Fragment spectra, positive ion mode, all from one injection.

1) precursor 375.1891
273.1223, 10000 [C15H17N2O3+]
315.1361, 4412 [C17H19N2O4+ loss of C3H8O]
255.1166, 3362
274.1089, 3262 [C15H16NO4+]
333.1364, 1393
227.1181, 1168 [C14H15N2O+]
256.0953, 1118 [C15H14NO3+]
255.0802, 1035
316.1256, 934
228.0991, 815
283.0931, 724
334.1474, 554
203.0882, 508
245.1292, 508 [C14H17N2O2+]
331.2163, 486
334.1131, 486
267.1147, 481
241.0917, 458
Result: Ion formula C20H27N2O5+; adduct and structure open. (p = 0.92). Eluted at 3.4 min.

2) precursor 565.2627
389.2301, 10000 [C21H34NaO5+]
390.2307, 2338
565.2567, 1503 [precursor]
389.1624, 1204
391.2372, 1108
503.1629, 869
199.0225, 709
184.0714, 688
271.2050, 546
217.0321, 430 [C6H10NaO7+]
331.2274, 412 [C21H31O3+]
371.2227, 355
253.1957, 334
147.1204, 331
431.2090, 325
357.0703, 316
175.1167, 309
377.2622, 300
Result: Likely formula C27H42O11 ([M+Na]+, ion C27H42NaO11+). Class: Steroids and steroid derivatives. (p = 0.91). Eluted at 3.7 min.
Ranked candidates for C27H42O11 [M+Na]+: Cortolone-3-glucuronide, CC12CC(OC3OC(C(=O)O)C(O)C(O)C3O)CCC1CCC1C2C(=O)CC2(C)C1CCC2(O)C(O)CO 21%; CC12CCC(O)CC1CCC1C2C(O)CC2(C)C1CCC2(O)C(=O)COC1OC(C(=O)O)C(O)C(O)C1O 11%; CC12CCC(OC3OC(C(=O)O)C(O)C(O)C3O)CC1CCC1C2C(O)CC2(C)C1CCC2(O)C(=O)CO 8%; CC12CC(=O)C(OC3OC(C(=O)O)C(O)C(O)C3O)CC1CCC1C2C(O)CC2(C)C1CCC2(O)CCO 5%; other 55%

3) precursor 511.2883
299.2369, 10000 [C21H31O+]
281.2263, 8916 [C21H29+]
317.2474, 3535 [C21H33O2+]
255.2081, 2832
282.2305, 2245
300.2434, 2200 [C21H32O+•]
173.1337, 1576 [C13H17+]
141.0181, 1562 [C6H5O4+]
199.1485, 1399 [C15H19+]
187.1491, 1199 [C14H19+]
161.1324, 1159 [C12H17+]
147.1157, 1000 [C11H15+]
227.1824, 937
239.1827, 906
185.1342, 885
135.1173, 864 [C10H15+]
159.1179, 854 [C12H15+]
225.1644, 848 [C17H21+]
Result: Likely formula C27H42O9 ([M+H]+, ion C27H43O9+). (p = 0.91). Eluted at 3.7 min.

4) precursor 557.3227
183.0441, 10000
126.0205, 3250
339.2682, 3035 [C24H35O+]
201.1642, 2308 [C15H21+]
396.2969, 2177 [C19H42NO7+]
321.2551, 2037
159.1185, 1733
187.1539, 1726
555.3528, 1561
175.1479, 1473 [C13H19+]
464.2794, 1265
161.1341, 1205
173.1328, 1118 [C13H17+]
340.2781, 997
215.1772, 971
203.1758, 894 [C10H23N2O2+]
368.2892, 894
381.2597, 887
Result: Likely formula C28H48N2O7S ([M+H]+, ion C28H49N2O7S+). (p = 0.95). Eluted at 4.1 min.
Ranked candidates for C28H48N2O7S [M+H]+: CC(CCC(=O)NCC(=O)NCCS(=O)(=O)O)C1CCC2C3C(O)CC4CC(O)CCC4(C)C3CCC12C (in silico) 19%; CC(CCC(=O)NCC(=O)NCCS(=O)(=O)O)C1CCC2C3CC(O)C4CC(O)CCC4(C)C3CCC12C (in silico) 3%; other 78%

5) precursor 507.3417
339.2667, 10000
321.2565, 4255
133.0605, 2820 [C4H9N2O3+]
396.2865, 2778 [C23H40O5+•]
340.2713, 2693
432.3063, 2446
357.2785, 1963 [C24H37O2+]
414.2985, 1632 [C26H40NO3+ loss of C2H7NO3]
161.1327, 1589 [C12H17+]
337.2519, 1488
322.2622, 1433
368.2898, 1409
213.1639, 1316 [C16H21+]
462.2689, 1282
159.1180, 1254 [C12H15+]
175.1467, 1254
201.1651, 1224 [C15H21+]
227.1802, 1071 [C17H23+]
Result: Likely formula C28H46N2O6 ([M+H]+, ion C28H47N2O6+). (p = 0.92). Eluted at 4.3 min.

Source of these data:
Source given for the study: animalia
Mass spectrometer: maXis
Preparation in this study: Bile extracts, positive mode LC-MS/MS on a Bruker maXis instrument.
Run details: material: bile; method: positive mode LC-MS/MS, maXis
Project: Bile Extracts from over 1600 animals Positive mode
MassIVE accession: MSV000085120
